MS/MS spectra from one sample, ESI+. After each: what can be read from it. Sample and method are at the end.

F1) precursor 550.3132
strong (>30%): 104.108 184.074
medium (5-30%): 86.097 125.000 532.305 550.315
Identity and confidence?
The ion is C26H49NO9P+. RT = 6.4 min.
Peak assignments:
- 550.315 = C26H49NO9P+ precursor
- 532.305 = C26H47NO8P+ (loss of H2O)
- 184.074 = C5H15NO4P+
- 125.000 = C2H6O4P+
- 104.108 = C5H14NO+
- 86.097 = C5H12N+

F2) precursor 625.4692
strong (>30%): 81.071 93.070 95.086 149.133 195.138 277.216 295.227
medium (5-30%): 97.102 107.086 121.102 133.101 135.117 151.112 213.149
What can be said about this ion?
The ion is C36H65O8+. RT = 6.4 min.
Peak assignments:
- 295.227 = C18H31O3+
- 277.216 = C18H29O2+
- 213.149 = C12H21O3+
- 195.138 = C12H19O2+
- 151.112 = C10H15O+
- 149.133 = C11H17+
- 135.117 = C10H15+
- 133.101 = C10H13+
- 121.102 = C9H13+
- 107.086 = C8H11+
- 97.102 = C7H13+
- 95.086 = C7H11+
- 93.070 = C7H9+
- 81.071 = C6H9+

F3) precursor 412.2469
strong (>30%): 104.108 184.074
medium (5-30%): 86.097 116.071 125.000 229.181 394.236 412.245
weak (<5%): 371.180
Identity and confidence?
Lipid: LPC 10:0 (C18H38NO7P, [M+H]+). RT = 6.5 min.
Peak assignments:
- 412.245 = C18H39NO7P+ precursor
- 394.236 = C18H37NO6P+ (loss of H2O)
- 229.181 = C13H25O3+
- 184.074 = C5H15NO4P+
- 125.000 = C2H6O4P+
- 116.071 = C5H10NO2+
- 104.108 = C5H14NO+
- 86.097 = C5H12N+

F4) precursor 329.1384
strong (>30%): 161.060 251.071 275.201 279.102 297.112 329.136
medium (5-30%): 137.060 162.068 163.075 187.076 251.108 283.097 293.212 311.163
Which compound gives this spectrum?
The ion is C19H21O5+. RT = 6.6 min.
Peak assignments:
- 329.136 = C19H21O5+ precursor
- 297.112 = C18H17O4+ (loss of CH4O)
- 283.097 = C17H15O4+ (loss of C2H6O)
- 279.102 = C18H15O3+ (loss of CH6O2)
- 251.108 = C17H15O2+ (loss of C2H6O3)
- 251.071 = C16H11O3+ (loss of C3H10O2)
- 187.076 = C12H11O2+
- 163.075 = C10H11O2+
- 162.068 = C10H10O2+•
- 161.060 = C10H9O2+
- 137.060 = C8H9O2+

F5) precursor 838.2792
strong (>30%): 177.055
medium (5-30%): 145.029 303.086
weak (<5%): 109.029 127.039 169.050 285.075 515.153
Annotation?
[M+NH4]+ of C38H44O20: Smiglaside C (Not validated), COc1cc(C=CC(=O)OCC2OC(CO)(OC3OC(COC(C)=O)C(OC(C)=O)C(O)C3OC(C)=O)C(OC(=O)C=Cc3ccc(O)c(OC)c3)C2O)ccc1O, or an isomer much like it. RT = 6.6 min.
Peak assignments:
- 303.086 = C16H15O6+
- 177.055 = C10H9O3+
- 145.029 = C9H5O2+
- 109.029 = C6H5O2+
Chance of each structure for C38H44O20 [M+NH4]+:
- Smiglaside C (Not validated), COc1cc(C=CC(=O)OCC2OC(CO)(OC3OC(COC(C)=O)C(OC(C)=O)C(O)C3OC(C)=O)C(OC(=O)C=Cc3ccc(O)c(OC)c3)C2O)ccc1O 0.35
- COc1cc(C=CC(=O)OCC2OC(COC(C)=O)(OC3OC(COC(C)=O)C(O)C(O)C3O)C(OC(=O)C=Cc3ccc(O)c(OC)c3)C2OC(C)=O)ccc1O 0.03
- not listed 0.62

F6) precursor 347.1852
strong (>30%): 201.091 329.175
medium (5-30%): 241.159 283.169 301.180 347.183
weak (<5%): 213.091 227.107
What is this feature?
The ion is C20H27O5+. Class: Prenol lipids. RT = 6.6 min.
Peak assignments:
- 347.183 = C20H27O5+ precursor
- 329.175 = C20H25O4+ (loss of H2O)
- 301.180 = C19H25O3+ (loss of CH2O2)
- 283.169 = C19H23O2+ (loss of CH2O2 + H2O)
- 241.159 = C17H21O+
- 227.107 = C15H15O2+
- 201.091 = C13H13O2+

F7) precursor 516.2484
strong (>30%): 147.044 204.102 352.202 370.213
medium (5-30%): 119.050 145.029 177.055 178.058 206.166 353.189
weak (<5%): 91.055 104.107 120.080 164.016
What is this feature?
Unknown. RT = 6.6 min

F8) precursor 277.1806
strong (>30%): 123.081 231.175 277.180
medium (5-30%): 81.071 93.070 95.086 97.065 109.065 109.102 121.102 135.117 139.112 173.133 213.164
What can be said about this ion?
Level 3: related to the [M+H-H2O]+ ion of a known compound, C=C1CCC2C(C)(C(=O)O)CCCC2(C)C1CCC(=CCO)CO, with -C3H6 (-42.0470 Da). That gives C17H25O3+. The formula is firmer than the structure. RT = 6.7 min.
Peak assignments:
- 277.180 = C17H25O3+ precursor
- 231.175 = C16H23O+ (loss of CH2O2)
- 213.164 = C16H21+ (loss of CH2O2 + H2O)
- 173.133 = C13H17+
- 135.117 = C10H15+
- 123.081 = C8H11O+
- 121.102 = C9H13+
- 109.102 = C8H13+
- 109.065 = C7H9O+
- 97.065 = C6H9O+
- 95.086 = C7H11+
- 93.070 = C7H9+
- 81.071 = C6H9+

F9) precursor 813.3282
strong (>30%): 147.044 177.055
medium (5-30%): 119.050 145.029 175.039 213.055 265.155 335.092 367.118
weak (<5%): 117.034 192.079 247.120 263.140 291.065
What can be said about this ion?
Unassigned. RT = 6.7 min

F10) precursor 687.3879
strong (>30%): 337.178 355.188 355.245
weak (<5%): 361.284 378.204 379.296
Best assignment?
The ion is C40H56NaO8+. RT = 6.7 min.
Peak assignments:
- 355.245 = C18H36NaO5+
- 355.188 = C20H28NaO4+
- 337.178 = C20H26NaO3+

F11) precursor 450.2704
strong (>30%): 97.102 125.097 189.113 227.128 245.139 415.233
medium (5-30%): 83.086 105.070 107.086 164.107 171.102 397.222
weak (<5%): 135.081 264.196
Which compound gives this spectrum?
Best ion formula, uncertain: C21H40NO9+. RT = 6.7 min.
Peak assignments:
- 415.233 = C21H35O8+ (loss of H2O + NH3)
- 397.222 = C21H33O7+ (loss of 2 H2O + NH3)
- 245.139 = C12H21O5+
- 227.128 = C12H19O4+
- 189.113 = C9H17O4+
- 171.102 = C9H15O3+
- 164.107 = C10H14NO+
- 135.081 = C9H11O+
- 125.097 = C8H13O+
- 107.086 = C8H11+
- 105.070 = C8H9+
- 97.102 = C7H13+
- 83.086 = C6H11+

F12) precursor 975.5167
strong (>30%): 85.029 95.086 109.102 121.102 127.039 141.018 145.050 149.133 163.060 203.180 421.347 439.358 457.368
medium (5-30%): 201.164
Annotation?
The ion is C48H79O20+. RT = 6.8 min.
Peak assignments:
- 457.368 = C30H49O3+
- 439.358 = C30H47O2+
- 421.347 = C30H45O+
- 203.180 = C15H23+
- 201.164 = C15H21+
- 163.060 = C6H11O5+
- 149.133 = C11H17+
- 145.050 = C6H9O4+
- 141.018 = C6H5O4+
- 127.039 = C6H7O3+
- 121.102 = C9H13+
- 109.102 = C8H13+
- 95.086 = C7H11+
- 85.029 = C4H5O2+

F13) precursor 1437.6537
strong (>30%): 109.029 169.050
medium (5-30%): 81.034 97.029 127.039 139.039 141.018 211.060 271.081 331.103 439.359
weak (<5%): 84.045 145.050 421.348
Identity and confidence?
Precursor ion composition ; no structure assigned. RT = 6.8 min

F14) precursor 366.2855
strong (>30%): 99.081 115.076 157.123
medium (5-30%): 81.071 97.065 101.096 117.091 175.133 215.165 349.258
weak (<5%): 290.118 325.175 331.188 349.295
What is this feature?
C18H40NO6+; most likely C18H36O6 as [M+NH4]+. No structure assigned. RT = 6.9 min.
Peak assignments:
- 349.258 = C18H37O6+ (loss of NH3)
- 175.133 = C9H19O3+
- 157.123 = C9H17O2+
- 117.091 = C6H13O2+
- 115.076 = C6H11O2+
- 101.096 = C6H13O+
- 99.081 = C6H11O+
- 97.065 = C6H9O+
- 81.071 = C6H9+
Chance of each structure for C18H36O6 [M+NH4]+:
- C=CCOCC(C)OCC(C)OCC(C)OCC(C)OCC(C)O 0.17
- CC1COC(C)COC(C)COC(C)COC(C)COC(C)CO1 0.11
- 1,5,9,13,17,21-hexaoxacyclotetracosane, C1COCCCOCCCOCCCOCCCOCCCOC1 0.07
- C=CCOC(C)COC(C)COC(C)COC(C)COC(C)CO 0.04
- not listed 0.61

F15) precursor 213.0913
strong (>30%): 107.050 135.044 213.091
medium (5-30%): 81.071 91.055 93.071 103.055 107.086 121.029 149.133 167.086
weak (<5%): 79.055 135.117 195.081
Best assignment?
The ion is C14H13O2+. RT = 6.9 min.
Peak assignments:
- 213.091 = C14H13O2+ precursor
- 195.081 = C14H11O+ (loss of H2O)
- 167.086 = C13H11+ (loss of CH2O2)
- 135.044 = C8H7O2+ (loss of C6H6)
- 121.029 = C7H5O2+ (loss of C7H8)
- 107.050 = C7H7O+
- 103.055 = C8H7+
- 93.071 = C7H9+
- 91.055 = C7H7+
- 81.071 = C6H9+
- 79.055 = C6H7+

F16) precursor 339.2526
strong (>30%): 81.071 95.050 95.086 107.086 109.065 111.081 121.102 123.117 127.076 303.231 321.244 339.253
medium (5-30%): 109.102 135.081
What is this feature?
C20H35O4+; most likely C20H34O4 as [M+H]+. No structure assigned. RT = 6.9 min.
Peak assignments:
- 339.253 = C20H35O4+ precursor
- 321.244 = C20H33O3+ (loss of H2O)
- 303.231 = C20H31O2+ (loss of 2 H2O)
- 135.081 = C9H11O+
- 127.076 = C7H11O2+
- 123.117 = C9H15+
- 121.102 = C9H13+
- 111.081 = C7H11O+
- 109.102 = C8H13+
- 109.065 = C7H9O+
- 107.086 = C8H11+
- 95.086 = C7H11+
- 95.050 = C6H7O+
- 81.071 = C6H9+

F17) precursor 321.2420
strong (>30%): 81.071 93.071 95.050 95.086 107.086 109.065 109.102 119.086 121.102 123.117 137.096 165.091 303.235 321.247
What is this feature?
The ion is C20H33O3+. Possibly an in-source product of F16. RT = 6.9 min.
Peak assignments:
- 321.247 = C20H33O3+ precursor
- 165.091 = C10H13O2+
- 137.096 = C9H13O+
- 123.117 = C9H15+
- 121.102 = C9H13+
- 119.086 = C9H11+
- 109.102 = C8H13+
- 109.065 = C7H9O+
- 107.086 = C8H11+
- 95.086 = C7H11+
- 95.050 = C6H7O+
- 93.071 = C7H9+
- 81.071 = C6H9+

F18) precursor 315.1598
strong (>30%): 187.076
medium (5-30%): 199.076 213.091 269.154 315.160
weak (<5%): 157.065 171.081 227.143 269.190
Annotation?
The ion is C19H23O4+. Class: Prenol lipids. RT = 7.0 min.
Peak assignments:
- 315.160 = C19H23O4+ precursor
- 269.154 = C18H21O2+ (loss of CH2O2)
- 227.143 = C16H19O+ (loss of C3H4O3)
- 213.091 = C14H13O2+
- 199.076 = C13H11O2+
- 187.076 = C12H11O2+

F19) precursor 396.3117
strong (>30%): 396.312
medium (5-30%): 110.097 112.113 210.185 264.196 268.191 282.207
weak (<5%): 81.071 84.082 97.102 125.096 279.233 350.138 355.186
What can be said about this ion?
Best ion formula, uncertain: C23H42NO4+. RT = 7.0 min.
Peak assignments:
- 396.312 = C23H42NO4+ precursor
- 282.207 = C16H28NO3+
- 279.233 = C18H31O2+
- 268.191 = C15H26NO3+
- 264.196 = C16H26NO2+
- 210.185 = C13H24NO+
- 125.096 = C8H13O+
- 112.113 = C7H14N+
- 110.097 = C7H12N+
- 97.102 = C7H13+
- 84.082 = C5H10N+
- 81.071 = C6H9+

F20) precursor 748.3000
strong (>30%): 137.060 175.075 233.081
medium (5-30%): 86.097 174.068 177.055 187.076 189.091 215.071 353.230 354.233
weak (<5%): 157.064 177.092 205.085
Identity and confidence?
No confident match or formula. RT = 7.0 min

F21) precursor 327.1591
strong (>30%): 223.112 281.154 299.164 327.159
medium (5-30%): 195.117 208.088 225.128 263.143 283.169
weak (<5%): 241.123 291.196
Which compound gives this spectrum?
The ion is C20H23O4+. RT = 7.0 min.
Peak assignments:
- 327.159 = C20H23O4+ precursor
- 299.164 = C19H23O3+ (loss of CO)
- 283.169 = C19H23O2+ (loss of CO2)
- 281.154 = C19H21O2+ (loss of CH2O2)
- 263.143 = C19H19O+ (loss of CH2O2 + H2O)
- 225.128 = C16H17O+
- 223.112 = C16H15O+
- 195.117 = C15H15+

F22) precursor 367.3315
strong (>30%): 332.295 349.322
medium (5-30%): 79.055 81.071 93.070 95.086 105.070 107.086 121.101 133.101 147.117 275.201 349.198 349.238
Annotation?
Best ion formula, uncertain: C22H43N2O2+. RT = 7.1 min.
Peak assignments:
- 349.322 = C22H41N2O+ (loss of H2O)
- 332.295 = C22H38NO+ (loss of H2O + NH3)
- 147.117 = C11H15+
- 133.101 = C10H13+
- 121.101 = C9H13+
- 107.086 = C8H11+
- 105.070 = C8H9+
- 95.086 = C7H11+
- 93.070 = C7H9+
- 81.071 = C6H9+
- 79.055 = C6H7+

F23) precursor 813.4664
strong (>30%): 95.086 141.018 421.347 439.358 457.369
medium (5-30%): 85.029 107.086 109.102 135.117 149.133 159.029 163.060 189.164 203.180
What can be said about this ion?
The ion is C42H69O15+. RT = 7.1 min.
Peak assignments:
- 457.369 = C30H49O3+
- 439.358 = C30H47O2+
- 421.347 = C30H45O+
- 203.180 = C15H23+
- 189.164 = C14H21+
- 163.060 = C6H11O5+
- 159.029 = C6H7O5+
- 149.133 = C11H17+
- 141.018 = C6H5O4+
- 135.117 = C10H15+
- 109.102 = C8H13+
- 107.086 = C8H11+
- 95.086 = C7H11+
- 85.029 = C4H5O2+

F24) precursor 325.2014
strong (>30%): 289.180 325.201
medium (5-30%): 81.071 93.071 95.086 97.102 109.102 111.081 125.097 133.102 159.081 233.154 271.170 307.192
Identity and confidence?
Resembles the [M+H-H2O]+ spectrum of FA 18:2;O3 (m/z 311.2217); the precursor differs by +O -H2. That gives C18H29O5+. The scaffold is a hypothesis. RT = 7.1 min.
Peak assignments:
- 325.201 = C18H29O5+ precursor
- 307.192 = C18H27O4+ (loss of H2O)
- 289.180 = C18H25O3+ (loss of 2 H2O)
- 271.170 = C18H23O2+ (loss of 3 H2O)
- 159.081 = C11H11O+
- 133.102 = C10H13+
- 125.097 = C8H13O+
- 111.081 = C7H11O+
- 109.102 = C8H13+
- 97.102 = C7H13+
- 95.086 = C7H11+
- 93.071 = C7H9+
- 81.071 = C6H9+

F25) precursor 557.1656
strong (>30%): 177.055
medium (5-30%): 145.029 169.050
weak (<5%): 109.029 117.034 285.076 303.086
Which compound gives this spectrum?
The ion is C28H29O12+. Class: Cinnamic acids and derivatives. RT = 7.1 min.
Peak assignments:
- 177.055 = C10H9O3+
- 169.050 = C8H9O4+
- 145.029 = C9H5O2+

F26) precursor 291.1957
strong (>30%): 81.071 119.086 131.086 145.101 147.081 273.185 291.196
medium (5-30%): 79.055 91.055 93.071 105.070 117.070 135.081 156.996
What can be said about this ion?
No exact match. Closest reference: Prostaglandin A1, CCCCCC(O)C=CC1C=CC(=O)C1CCCCCCC(=O)O ([M+H-H2O]+ 319.2268), shifted by -28.0313 (-C2H4). That gives C18H27O3+. The formula is firmer than the structure. RT = 7.2 min.
Peak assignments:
- 291.196 = C18H27O3+ precursor
- 273.185 = C18H25O2+ (loss of H2O)
- 147.081 = C10H11O+
- 145.101 = C11H13+
- 135.081 = C9H11O+
- 131.086 = C10H11+
- 119.086 = C9H11+
- 117.070 = C9H9+
- 105.070 = C8H9+
- 93.071 = C7H9+
- 91.055 = C7H7+
- 81.071 = C6H9+
- 79.055 = C6H7+

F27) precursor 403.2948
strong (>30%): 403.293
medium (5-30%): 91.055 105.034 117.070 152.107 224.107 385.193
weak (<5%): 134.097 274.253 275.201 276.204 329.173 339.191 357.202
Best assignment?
The ion is C22H40N2NaO3+. Another ion of the same compound would help confirm this. RT = 7.2 min.
Peak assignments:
- 403.293 = C22H40N2NaO3+ precursor
- 275.201 = C18H27O2+
- 274.253 = C19H32N+
- 152.107 = C9H14NO+
- 134.097 = C9H12N+
- 117.070 = C9H9+
- 105.034 = C7H5O+
- 91.055 = C7H7+

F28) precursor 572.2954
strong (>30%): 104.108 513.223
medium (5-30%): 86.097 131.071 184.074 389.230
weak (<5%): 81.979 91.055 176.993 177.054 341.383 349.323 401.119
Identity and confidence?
The ion is C26H48NNaO9P+. Class: Glycerophospholipids. Another ion of the same compound would help confirm this. RT = 7.2 min.
Peak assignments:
- 513.223 = C23H39NaO9P+ (loss of C3H9N)
- 177.054 = C10H9O3+
- 131.071 = C6H11O3+
- 104.108 = C5H14NO+
- 86.097 = C5H12N+

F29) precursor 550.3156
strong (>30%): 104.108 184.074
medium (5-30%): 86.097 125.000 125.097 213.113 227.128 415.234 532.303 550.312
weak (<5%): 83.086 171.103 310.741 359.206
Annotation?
The ion is C26H49NO9P+. Class: Glycerophospholipids. RT = 7.2 min.
Peak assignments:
- 550.312 = C26H49NO9P+ precursor
- 532.303 = C26H47NO8P+ (loss of H2O)
- 227.128 = C12H19O4+
- 213.113 = C11H17O4+
- 184.074 = C5H15NO4P+
- 171.103 = C9H15O3+
- 125.097 = C8H13O+
- 125.000 = C2H6O4P+
- 104.108 = C5H14NO+
- 86.097 = C5H12N+
- 83.086 = C6H11+

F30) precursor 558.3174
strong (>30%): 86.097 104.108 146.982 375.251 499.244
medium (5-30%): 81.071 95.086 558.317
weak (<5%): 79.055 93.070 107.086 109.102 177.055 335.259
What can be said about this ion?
C26H50NNaO8P+; most likely C26H50NO8P as [M+Na]+. No structure assigned. RT = 7.3 min.
Peak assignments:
- 558.317 = C26H50NNaO8P+ precursor
- 499.244 = C23H41NaO8P+ (loss of C3H9N)
- 375.251 = C21H36NaO4+
- 335.259 = C21H35O3+
- 146.982 = C2H5NaO4P+
- 104.108 = C5H14NO+
- 95.086 = C7H11+
- 86.097 = C5H12N+
- 81.071 = C6H9+

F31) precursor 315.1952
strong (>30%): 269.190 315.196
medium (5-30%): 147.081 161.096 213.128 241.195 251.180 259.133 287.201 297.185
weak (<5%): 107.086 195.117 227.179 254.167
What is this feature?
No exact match. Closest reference: 7-hydroxy-1,4a-dimethyl-9-oxo-7-propan-2-yl-2,3,4,4b,5,6,10,10a-octahydrophenanthrene-1-carboxylic acid, CC(C)C1(O)C=C2C(=O)CC3C(C)(C(=O)O)CCCC3(C)C2CC1 ([M+H-H2O]+ 317.2111), shifted by -2.0157 (-H2). Ion formula C20H27O3+. Treat the relationship as a lead only. RT = 7.4 min.
Peak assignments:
- 315.196 = C20H27O3+ precursor
- 297.185 = C20H25O2+ (loss of H2O)
- 269.190 = C19H25O+ (loss of CH2O2)
- 259.133 = C16H19O3+ (loss of C4H8)
- 251.180 = C19H23+ (loss of CH2O2 + H2O)
- 241.195 = C18H25+ (loss of C2H2O3)
- 227.179 = C17H23+ (loss of C3H4O3)
- 213.128 = C15H17O+
- 195.117 = C15H15+
- 161.096 = C11H13O+
- 147.081 = C10H11O+
- 107.086 = C8H11+

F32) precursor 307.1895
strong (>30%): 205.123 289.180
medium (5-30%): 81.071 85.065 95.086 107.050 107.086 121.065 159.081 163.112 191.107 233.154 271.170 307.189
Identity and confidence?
Best ion formula, uncertain: C18H27O4+. RT = 7.4 min.
Peak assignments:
- 307.189 = C18H27O4+ precursor
- 289.180 = C18H25O3+ (loss of H2O)
- 271.170 = C18H23O2+ (loss of 2 H2O)
- 233.154 = C15H21O2+ (loss of C3H6O2)
- 205.123 = C13H17O2+
- 191.107 = C12H15O2+
- 163.112 = C11H15O+
- 159.081 = C11H11O+
- 121.065 = C8H9O+
- 107.086 = C8H11+
- 107.050 = C7H7O+
- 95.086 = C7H11+
- 85.065 = C5H9O+
- 81.071 = C6H9+

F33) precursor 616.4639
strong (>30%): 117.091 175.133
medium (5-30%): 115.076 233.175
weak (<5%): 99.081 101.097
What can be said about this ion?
[M+NH4]+ of C30H62O11: PPG (10), CC(O)COC(C)COC(C)COC(C)COC(C)COC(C)COC(C)COC(C)COC(C)COC(C)CO, or an isomer much like it. Class: Organooxygen compounds. RT = 7.5 min.
Peak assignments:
- 233.175 = C12H25O4+
- 175.133 = C9H19O3+
- 117.091 = C6H13O2+
- 115.076 = C6H11O2+
- 101.097 = C6H13O+
Chance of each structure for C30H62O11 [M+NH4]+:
- PPG (10), CC(O)COC(C)COC(C)COC(C)COC(C)COC(C)COC(C)COC(C)COC(C)COC(C)CO 0.48
- CC(O)COC(C)COC(C)COC(C)COC(C)COCC(C)OCC(C)OCC(C)OCC(C)OCC(C)O 0.10
- not listed 0.42

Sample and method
Organism: Mus musculus
Mass spectrometer: Q Exactive
Preparation in this study: Extraction with Phree phospholipid removal kit; LC-MS/MS on Q Exactive.
Study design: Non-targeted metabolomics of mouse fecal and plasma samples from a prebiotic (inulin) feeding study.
Sample: treatment: inulin prebiotic; extract: Phree phospholipid removal kit
Project: Plasma and Fecal Samples
